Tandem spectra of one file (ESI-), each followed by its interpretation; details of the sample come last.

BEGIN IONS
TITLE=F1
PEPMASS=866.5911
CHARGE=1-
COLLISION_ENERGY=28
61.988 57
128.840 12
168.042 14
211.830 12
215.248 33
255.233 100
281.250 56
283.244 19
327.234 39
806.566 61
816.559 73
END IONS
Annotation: The ion is C48H85NO10P-. Likely class: Glycerophospholipids. Eluted at 497 s.
Peaks:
- 816.559 C47H79NO8P- (loss of CH6O2)
- 327.234 C22H31O2-
- 283.244 C21H31-
- 281.250 C18H33O2-
- 255.233 C16H31O2-
- 168.042 C8H8O4-•

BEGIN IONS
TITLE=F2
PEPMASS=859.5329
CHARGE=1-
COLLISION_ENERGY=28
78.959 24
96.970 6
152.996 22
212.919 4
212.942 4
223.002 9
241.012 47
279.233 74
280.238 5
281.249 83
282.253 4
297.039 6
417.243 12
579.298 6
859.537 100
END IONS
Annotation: Lipid: PI 18:1_18:2 (C45H81O13P, [M-H]-). Eluted at 498 s.
Peaks:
- 859.537 C45H80O13P- (precursor)
- 297.039 C9H14O9P-
- 281.249 C18H33O2-
- 279.233 C18H31O2-
- 241.012 C6H10O8P-
- 223.002 C6H8O7P-
- 152.996 C3H6O5P-
- 96.970 H2O4P-
- 78.959 O3P-

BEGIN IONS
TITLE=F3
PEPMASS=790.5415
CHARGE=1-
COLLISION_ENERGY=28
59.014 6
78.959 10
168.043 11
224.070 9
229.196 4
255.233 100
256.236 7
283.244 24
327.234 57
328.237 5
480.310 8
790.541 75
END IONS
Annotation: The ion is C45H77NO8P-. Likely class: Glycerophospholipids. Eluted at 498 s.
Peaks:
- 790.541 C45H77NO8P- (precursor)
- 480.310 C23H47NO7P-
- 327.234 C22H31O2-
- 283.244 C21H31-
- 255.233 C16H31O2-
- 229.196 C17H25-
- 224.070 C7H15NO5P-
- 168.043 C4H11NO4P-
- 78.959 O3P-
- 59.014 C2H3O2-

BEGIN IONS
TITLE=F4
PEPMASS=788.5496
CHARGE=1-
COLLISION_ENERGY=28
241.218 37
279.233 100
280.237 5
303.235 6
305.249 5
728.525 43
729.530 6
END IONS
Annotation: Head-group and chain ions give phosphatidylcholine: PC 15:0_18:2, C41H78NO8P, [M+HCOO]-. Eluted at 499 s.
Peaks:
- 728.525 C40H75NO8P- (loss of C2H4O2)
- 305.249 C20H33O2-
- 279.233 C18H31O2-
- 241.218 C15H29O2-

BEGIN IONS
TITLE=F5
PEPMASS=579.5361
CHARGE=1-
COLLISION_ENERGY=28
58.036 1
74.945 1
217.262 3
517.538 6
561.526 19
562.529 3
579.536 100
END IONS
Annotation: C37H71O4-; most likely C37H72O4 as [M-H]-. No structure assigned. Likely class: Fatty Acyls. Eluted at 499 s.
Structure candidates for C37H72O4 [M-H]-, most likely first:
- heptatriacontanedioic acid, O=C(O)CCCCCCCCCCCCCCCCCCCCCCCCCCCCCCCCCCCC(=O)O: 13%
- 2,2-bis(12-methyltridecyl)nonanedioic acid, CC(C)CCCCCCCCCCCC(CCCCCCCCCCCC(C)C)(CCCCCCC(=O)O)C(=O)O: 6%
- something else: 81%
Peaks:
- 579.536 C37H71O4- (precursor)
- 561.526 C37H69O3- (loss of H2O)
- 517.538 C36H69O- (loss of CH2O3)

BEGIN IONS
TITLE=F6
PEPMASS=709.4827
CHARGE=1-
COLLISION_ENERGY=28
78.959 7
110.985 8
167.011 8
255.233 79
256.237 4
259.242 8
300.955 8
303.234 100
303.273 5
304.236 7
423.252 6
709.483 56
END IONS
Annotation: C40H70O8P-; most likely C40H71O8P as [M-H]-. No structure assigned. Likely class: Glycerophospholipids. Eluted at 501 s.
Structure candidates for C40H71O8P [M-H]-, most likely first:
- CCCCCC=CCC=CCC=CCC=CCCCC(=O)OC(COC(=O)CCCCCCCCCCCCCCC)COP(=O)(O)OC (in silico): 16%
- CCC=CCC=CCC=CCCCCCCCC(=O)OC(COC(=O)CCCCCCCC=CCCCCCCCC)COP(=O)(O)OC: 11%
- CCCCCC=CCC=CCC=CCC=CCCCC(=O)OC(COC(=O)CCCCCCCCCCCCCCC)COP(=O)(O)CO: 4%
- CCCCC=CCCCCCCCC(=O)OCC(COP(=O)(O)OC)OC(=O)CCCCCCCCC=CCC=CCC=CCCCCC: 4%
- CCC=CCC=CCC=CCC=CCCCCCCC(=O)OC(COC(=O)CCCCCCCCCCCCCC)COP(=O)(O)OCC: 4%
- something else: 61%
Peaks:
- 709.483 C40H70O8P- (precursor)
- 423.252 C20H40O7P-
- 303.234 C20H31O2-
- 255.233 C16H31O2-
- 167.011 C4H8O5P-
- 110.985 CH4O4P-
- 78.959 O3P-

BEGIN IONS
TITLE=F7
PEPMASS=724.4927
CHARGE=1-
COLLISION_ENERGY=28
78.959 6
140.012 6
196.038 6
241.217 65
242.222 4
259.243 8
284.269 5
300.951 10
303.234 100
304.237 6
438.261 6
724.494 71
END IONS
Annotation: [M-H]- of PE 15:0_20:4, C40H72NO8P (rule-based lipid annotation). Double-bond positions are not determined. Eluted at 502 s.
Peaks:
- 724.494 C40H71NO8P- (precursor)
- 303.234 C20H31O2-
- 259.243 C19H31-
- 241.217 C15H29O2-
- 196.038 C5H11NO5P-
- 140.012 C2H7NO4P-
- 78.959 O3P-

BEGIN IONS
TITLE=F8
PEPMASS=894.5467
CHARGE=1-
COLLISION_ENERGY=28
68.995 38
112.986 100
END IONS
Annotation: Unknown. Eluted at 503 s.

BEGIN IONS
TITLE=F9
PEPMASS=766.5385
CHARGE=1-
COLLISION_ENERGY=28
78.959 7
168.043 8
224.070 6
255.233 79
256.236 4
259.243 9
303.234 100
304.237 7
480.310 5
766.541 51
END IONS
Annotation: The ion is C43H77NO8P-. Likely class: Glycerophospholipids. Eluted at 503 s.
Peaks:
- 766.541 C43H77NO8P- (precursor)
- 480.310 C23H47NO7P-
- 303.234 C20H31O2-
- 259.243 C19H31-
- 255.233 C16H31O2-
- 224.070 C7H15NO5P-
- 168.043 C4H11NO4P-
- 78.959 O3P-

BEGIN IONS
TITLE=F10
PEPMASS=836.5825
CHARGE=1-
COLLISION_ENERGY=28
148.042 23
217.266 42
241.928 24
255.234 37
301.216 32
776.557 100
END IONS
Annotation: No confident match or formula. Eluted at 504 s.

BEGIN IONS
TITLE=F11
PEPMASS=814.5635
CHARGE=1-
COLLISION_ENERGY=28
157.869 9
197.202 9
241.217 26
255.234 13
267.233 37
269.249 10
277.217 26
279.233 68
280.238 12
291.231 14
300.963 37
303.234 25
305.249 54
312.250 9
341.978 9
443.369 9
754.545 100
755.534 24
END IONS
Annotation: PC 35:3, C43H80NO8P, [M+HCOO]-; phosphatidylcholine by its class-specific fragments. Eluted at 504 s.
Peaks:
- 443.369 C33H47-
- 305.249 C20H33O2-
- 303.234 C20H31O2-
- 279.233 C18H31O2-
- 277.217 C18H29O2-
- 269.249 C17H33O2-
- 267.233 C17H31O2-
- 255.234 C16H31O2-
- 241.217 C15H29O2-

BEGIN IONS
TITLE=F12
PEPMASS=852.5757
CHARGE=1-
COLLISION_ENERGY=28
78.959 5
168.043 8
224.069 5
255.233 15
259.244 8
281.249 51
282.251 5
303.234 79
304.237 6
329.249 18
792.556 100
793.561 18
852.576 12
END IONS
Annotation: Fragments are those of a phosphatidylcholine. Mass fits PC 18:1_20:4, C46H82NO8P, as [M+HCOO]-. Eluted at 505 s.
Peaks:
- 852.576 C47H83NO10P- (precursor)
- 792.556 C45H79NO8P- (loss of C2H4O2)
- 329.249 C22H33O2-
- 303.234 C20H31O2-
- 281.249 C18H33O2-
- 259.244 C19H31-
- 255.233 C16H31O2-
- 224.069 C7H15NO5P-
- 168.043 C4H11NO4P-
- 78.959 O3P-

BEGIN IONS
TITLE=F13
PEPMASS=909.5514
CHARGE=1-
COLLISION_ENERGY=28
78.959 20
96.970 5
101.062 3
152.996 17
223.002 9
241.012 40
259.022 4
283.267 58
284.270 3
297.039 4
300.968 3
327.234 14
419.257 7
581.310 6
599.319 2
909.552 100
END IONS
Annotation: Lipid: PI 18:0_22:6 (C49H83O13P, [M-H]-). Eluted at 505 s.
Peaks:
- 909.552 C49H82O13P- (precursor)
- 599.319 C27H52O12P-
- 581.310 C27H50O11P-
- 419.257 C21H40O6P-
- 327.234 C22H31O2-
- 297.039 C9H14O9P-
- 259.022 C6H12O9P-
- 241.012 C6H10O8P-
- 223.002 C6H8O7P-
- 152.996 C3H6O5P-
- 101.062 C5H9O2-
- 96.970 H2O4P-
- 78.959 O3P-

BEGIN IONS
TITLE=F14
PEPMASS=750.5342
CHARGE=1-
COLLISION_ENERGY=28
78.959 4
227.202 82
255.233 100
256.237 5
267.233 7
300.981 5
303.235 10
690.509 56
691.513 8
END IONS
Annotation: C39H77NO10P-; most likely C38H76NO8P as [M+HCOO]-. No structure assigned. Likely class: Glycerophospholipids. Eluted at 506 s.
Peaks:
- 690.509 C37H73NO8P- (loss of C2H4O2)
- 267.233 C17H31O2-
- 255.233 C16H31O2-
- 227.202 C14H27O2-
- 78.959 O3P-

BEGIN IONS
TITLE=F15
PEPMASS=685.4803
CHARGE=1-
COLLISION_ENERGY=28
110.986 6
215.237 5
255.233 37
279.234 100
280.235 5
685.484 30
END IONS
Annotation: C38H70O8P-; most likely C38H71O8P as [M-H]-. No structure assigned. Likely class: Glycerophospholipids. Eluted at 507 s.
Structure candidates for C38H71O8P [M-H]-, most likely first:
- CCCCCC=CCC=CCCCCCCCC(=O)OCC(COP(=O)(O)OC)OC(=O)CCCCCCCCCCCCCCC (in silico): 13%
- CCCCCCC=CCCCCCCCC(=O)OCC(COP(=O)(O)OC)OC(=O)CCCCCCCC=CCCCCCCCC: 11%
- CCCCCCCC=CCCCCCCCC(=O)OCC(COP(=O)(O)OC)OC(=O)CCCCCCCC=CCCCCCCC: 4%
- something else: 72%
Peaks:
- 685.484 C38H70O8P- (precursor)
- 279.234 C18H31O2-
- 255.233 C16H31O2-
- 215.237 C14H31O-
- 110.986 CH4O4P-

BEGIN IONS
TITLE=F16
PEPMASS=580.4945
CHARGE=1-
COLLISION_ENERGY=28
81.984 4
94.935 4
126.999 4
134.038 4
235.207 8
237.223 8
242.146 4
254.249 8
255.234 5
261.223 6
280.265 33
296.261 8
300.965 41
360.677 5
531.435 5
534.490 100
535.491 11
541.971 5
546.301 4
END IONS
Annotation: The ion is C35H66NO5-. Likely class: Fatty Acyls. Eluted at 509 s.
Peaks:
- 534.490 C34H64NO3- (loss of CH2O2)
- 296.261 C18H34NO2-
- 280.265 C18H34NO-
- 261.223 C18H29O-
- 255.234 C16H31O2-
- 254.249 C16H32NO-
- 237.223 C16H29O-
- 235.207 C16H27O-

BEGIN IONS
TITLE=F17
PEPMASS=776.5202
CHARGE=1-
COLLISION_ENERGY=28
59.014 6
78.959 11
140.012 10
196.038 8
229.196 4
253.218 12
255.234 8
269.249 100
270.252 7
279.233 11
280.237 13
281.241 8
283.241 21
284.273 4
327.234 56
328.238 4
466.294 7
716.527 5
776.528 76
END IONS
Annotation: C44H75NO8P-; most likely C44H76NO8P as [M-H]-. No structure assigned. Likely class: Glycerophospholipids. Eluted at 514 s.
Peaks:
- 776.528 C44H75NO8P- (precursor)
- 466.294 C22H45NO7P-
- 327.234 C22H31O2-
- 279.233 C18H31O2-
- 269.249 C17H33O2-
- 255.234 C16H31O2-
- 253.218 C16H29O2-
- 229.196 C17H25-
- 196.038 C5H11NO5P-
- 140.012 C2H7NO4P-
- 78.959 O3P-
- 59.014 C2H3O2-

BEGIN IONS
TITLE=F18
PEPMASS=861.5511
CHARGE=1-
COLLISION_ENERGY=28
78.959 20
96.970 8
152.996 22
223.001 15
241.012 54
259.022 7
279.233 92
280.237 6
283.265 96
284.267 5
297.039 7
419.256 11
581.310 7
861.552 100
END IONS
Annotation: Lipid: PI 18:0_18:2 (C45H83O13P, [M-H]-). Eluted at 517 s.
Peaks:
- 861.552 C45H82O13P- (precursor)
- 581.310 C27H50O11P-
- 419.256 C21H40O6P-
- 297.039 C9H14O9P-
- 283.265 C18H35O2-
- 279.233 C18H31O2-
- 259.022 C6H12O9P-
- 241.012 C6H10O8P-
- 223.001 C6H8O7P-
- 152.996 C3H6O5P-
- 96.970 H2O4P-
- 78.959 O3P-

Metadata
Sample origin: Mus musculus
Acquired on: Thermo Q Exactive HF hybrid Orbitrap
Preparation in this study: Liver homogenised in PBS, SPLASH internal standards, Bligh-Dyer extraction, resuspended in methanol:chloroform 9:1; Vanquish UHPLC with Q Exactive HF, data-dependent acquisition, positive and negative ESI.
Study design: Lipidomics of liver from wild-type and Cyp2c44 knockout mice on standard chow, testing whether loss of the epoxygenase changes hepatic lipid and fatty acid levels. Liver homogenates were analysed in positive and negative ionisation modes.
Material: liver
Medium: standard chow diet
Project: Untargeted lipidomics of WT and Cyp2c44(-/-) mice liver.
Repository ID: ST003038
